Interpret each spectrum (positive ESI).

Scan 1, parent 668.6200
71.0859 [4%];
83.0859 [3%];
85.1017 [3%];
89.0598 [5%];
184.0742 [4%];
283.2632 [100%] "C18H35O2+";
284.2666 [10%];
311.2946 [77%] "C20H39O2+";
312.2976 [12%];
668.6185 [5%] "C41H82NO5+ (precursor)"
Identity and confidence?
Ion formula probably C41H82NO5+. Observed at 154 s.

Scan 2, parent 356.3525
69.0702 [5%] "C5H9+";
81.0701 [5%] "C6H9+";
83.0857 [5%] "C6H11+";
88.0758 [11%];
95.0857 [5%] "C7H11+";
106.0864 [7%];
296.2938 [11%] "C19H38NO+ loss of C3H8O";
315.1907 [5%];
338.3419 [6%] "C22H44NO+ loss of H2O";
356.3527 [100%] "C22H46NO2+ (precursor)"
Identity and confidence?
Ion formula C22H46NO2+; adduct and structure open. (p = 1.00). Observed at 156 s.

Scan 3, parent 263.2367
67.0546 [27%] "C5H7+";
81.0701 [68%] "C6H9+";
95.0857 [66%] "C7H11+";
109.1013 [42%] "C8H13+";
121.1016 [26%] "C9H13+";
123.1170 [28%] "C9H15+";
133.1011 [26%] "C10H13+";
161.1325 [23%] "C12H17+";
245.2265 [60%] "C18H29+ loss of H2O";
263.2355 [100%] "C18H31O+ (precursor)"
Annotation?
2,4,6-Tri-tert-butylphenol, C18H30O, [M+H]+, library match (level 2). SMILES CC(C)(C)c1cc(C(C)(C)C)c(O)c(C(C)(C)C)c1 Stereochemistry is not determined. Observed at 153 s.

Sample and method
MS platform: Q Exactive
Run type: blank
Project: ONR Primary - Rat - fecal
